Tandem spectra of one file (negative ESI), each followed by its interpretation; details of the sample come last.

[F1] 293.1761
68.903 (63), 71.012 (9), 200.858 (14), 220.147 (11, C14H20O2-•), 221.132 (3), 221.154 (67, C14H21O2-), 221.174 (4), 236.105 (100, C13H16O4-•), 236.130 (4), 293.177 (48, C17H25O4- precursor)
Call: The ion is C17H25O4-. Estimated probability 0.99. Elutes at 192 s. Energy setting: 21.5.

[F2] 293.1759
71.012 (9), 134.894 (2), 135.901 (2), 158.895 (2), 200.859 (13), 220.147 (10), 221.154 (62, C14H21O2-), 235.170 (2), 236.105 (100, C13H16O4-•), 293.178 (62, C17H25O4- precursor)
Call: The ion is C17H25O4-. Estimated probability 1.00. Elutes at 146 s. Energy setting: 21.5.

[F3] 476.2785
52.921 (3), 196.037 (5, C5H11NO5P-), 214.048 (3), 279.233 (100, C18H31O2-), 476.278 (49, C23H43NO7P- precursor)
Call: C23H43NO7P-; most likely C23H44NO7P as [M-H]-. No structure assigned. Likely class: Glycerophospholipids. Estimated probability 1.00. Elutes at 145 s. Energy setting: 21.5.

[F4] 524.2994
80.042 (4), 255.233 (90, C16H31O2-), 268.059 (6, C8H15NO7P-), 353.073 (4), 427.816 (4), 464.966 (5), 478.257 (12, C22H41NO8P-), 524.300 (100, C24H47NO9P- precursor)
Call: The ion is C24H47NO9P-. Likely class: Glycerophospholipids. Estimated probability 0.95. Elutes at 189 s. Energy setting: 21.5.

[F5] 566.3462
69.960 (13), 69.965 (16), 109.885 (3), 113.944 (3), 161.994 (3), 281.248 (36, C18H33O2-), 319.693 (3), 506.325 (100, C25H49NO7P-)
Call: Level 3: LPC 18:1 | C26H52NO7P | [M+HCOO]-. Elutes at 192 s. Energy setting: 21.5.

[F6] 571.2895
58.906 (1), 131.175 (1), 152.994 (5), 241.011 (4, C6H10O8P-), 244.856 (1), 255.233 (5, C16H31O2-), 315.048 (3, C9H16O10P-), 358.177 (1), 391.226 (3, C19H36O6P-), 571.289 (100, C25H48O12P- precursor)
Call: Fragments are those of a lysophosphatidylinositol. Mass fits LPI 16:0, C25H49O12P, as [M-H]-. The spectrum gives chain length, not branching or attachment site. Elutes at 138 s. Energy setting: 21.5.

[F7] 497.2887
71.049 (13, C4H7O-), 71.054 (7), 71.057 (5), 152.995 (3, C3H6O5P-), 227.031 (3), 269.249 (33, C17H33O2-), 497.289 (100, C23H46O9P- precursor)
Call: lysophosphatidylglycerol; LPG 17:0; C23H47O9P; [M-H]-. Elutes at 178 s. Energy setting: 21.5.

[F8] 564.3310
56.033 (2), 56.036 (6), 64.073 (2), 69.880 (9), 224.069 (3), 257.720 (2), 264.316 (2), 279.233 (39, C18H31O2-), 316.383 (2), 492.506 (2), 504.310 (100, C25H47NO7P-), 508.527 (2)
Call: Lipid: LPC 18:2 (C26H50NO7P, [M+HCOO]-). Elutes at 155 s. Energy setting: 21.5.

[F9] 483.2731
53.985 (1), 152.995 (5), 170.055 (2), 227.032 (3, C6H12O7P-), 255.233 (39, C16H31O2-), 365.101 (2), 483.273 (100, C22H44O9P- precursor)
Call: Fragments are those of a lysophosphatidylglycerol. Mass fits LPG 16:0, C22H45O9P, as [M-H]-. Elutes at 161 s. Energy setting: 21.5.

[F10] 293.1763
57.961 (2), 68.054 (2), 71.012 (9), 200.858 (15), 220.147 (8), 221.154 (65, C14H21O2-), 236.105 (100, C13H16O4-•), 267.088 (2), 293.177 (53, C17H25O4- precursor)
Call: C17H25O4-; most likely C17H26O4 as [M-H]-. No structure assigned. Estimated probability 0.99. Elutes at 158 s. Energy setting: 21.5.
Structure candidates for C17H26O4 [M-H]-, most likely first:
- 37% CC(C)(C)C1=CC(O)(CCC(=O)O)C=C(C(C)(C)C)C1=O
- 4% CCOC(=O)C1=CC(O)(C(C)(C)C)C(=O)C(C(C)(C)C)=C1
- 4% (3,5-ditert-butyl-4-hydroxyphenyl) 3-hydroxypropanoate, CC(C)(C)c1cc(OC(=O)CCO)cc(C(C)(C)C)c1O
- 55% other

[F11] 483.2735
75.913 (2), 79.096 (2), 152.995 (5, C3H6O5P-), 227.033 (4, C6H12O7P-), 255.233 (41, C16H31O2-), 305.782 (2), 483.273 (100, C22H44O9P- precursor)
Call: Level 3: LPG 16:0 | C22H45O9P | [M-H]-. Elutes at 138 s. Energy setting: 21.5.

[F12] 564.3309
56.036 (6), 224.069 (3), 242.079 (1), 279.233 (40, C18H31O2-), 504.310 (100, C25H47NO7P-)
Call: Fragments are those of a lysophosphatidylcholine. Mass fits LPC 18:2, C26H50NO7P, as [M+HCOO]-. Elutes at 144 s. Energy setting: 21.5.

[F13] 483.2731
69.923 (17), 69.927 (2), 89.992 (2), 152.995 (4), 227.033 (5, C6H12O7P-), 255.233 (40, C16H31O2-), 270.886 (2), 407.351 (2), 410.069 (2), 429.865 (2), 483.273 (100, C22H44O9P- precursor)
Call: Fragments are those of a lysophosphatidylglycerol. Mass fits LPG 16:0, C22H45O9P, as [M-H]-. Elutes at 173 s. Energy setting: 21.5.

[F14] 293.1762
71.012 (8), 112.047 (2), 200.859 (13), 205.091 (2), 220.146 (9), 221.154 (57, C14H21O2-), 236.105 (100, C13H16O4-•), 293.176 (41, C17H25O4- precursor)
Call: The ion is C17H25O4-. Estimated probability 1.00. Elutes at 169 s. Energy setting: 21.5.

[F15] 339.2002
183.012 (1, C8H7O3S-), 219.175 (4, C15H23O-), 248.825 (1), 339.200 (100, C19H31O3S- precursor)
Call: C19H31O3S-; most likely C19H32O3S as [M-H]-. No structure assigned. Likely class: Benzene and substituted derivatives. Estimated probability 0.97. Elutes at 157 s. Energy setting: 21.5.

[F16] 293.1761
71.012 (6), 82.989 (2), 181.839 (2), 200.858 (10), 220.146 (7), 221.154 (62, C14H21O2-), 236.105 (100, C13H16O4-•), 293.176 (39, C17H25O4- precursor)
Call: C17H25O4-; most likely C17H26O4 as [M-H]-. No structure assigned. Estimated probability 0.99. Elutes at 180 s. Energy setting: 21.5.
Structure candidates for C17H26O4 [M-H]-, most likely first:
- 37% CC(C)(C)C1=CC(O)(CCC(=O)O)C=C(C(C)(C)C)C1=O
- 4% CCOC(=O)C1=CC(O)(C(C)(C)C)C(=O)C(C(C)(C)C)=C1
- 4% (3,5-ditert-butyl-4-hydroxyphenyl) 3-hydroxypropanoate, CC(C)(C)c1cc(OC(=O)CCO)cc(C(C)(C)C)c1O
- 55% other

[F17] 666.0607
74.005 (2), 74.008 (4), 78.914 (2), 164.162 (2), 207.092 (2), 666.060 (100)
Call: Unknown. Elutes at 136 s. Energy setting: 21.5.

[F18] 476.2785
52.921 (4), 196.038 (9, C5H11NO5P-), 214.049 (2), 279.233 (100, C18H31O2-), 476.278 (77, C23H43NO7P- precursor)
Call: C23H43NO7P-; most likely C23H44NO7P as [M-H]-. No structure assigned. Likely class: Glycerophospholipids. Estimated probability 1.00. Elutes at 157 s. Energy setting: 21.5.

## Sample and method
Source: Solanum lycopersicum
Acquired on: Thermo Q Exactive Plus Orbitrap
Study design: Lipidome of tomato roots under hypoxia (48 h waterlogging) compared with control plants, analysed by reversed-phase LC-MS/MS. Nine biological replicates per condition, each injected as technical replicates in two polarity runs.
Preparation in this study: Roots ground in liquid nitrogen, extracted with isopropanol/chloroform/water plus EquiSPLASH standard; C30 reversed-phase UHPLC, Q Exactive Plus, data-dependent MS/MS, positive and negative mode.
Treatment: control (no waterlogging)
Extract: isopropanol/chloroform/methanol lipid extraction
Material: roots
Method: C30 reversed phase, negative mode
Strain: Moneymaker
Title: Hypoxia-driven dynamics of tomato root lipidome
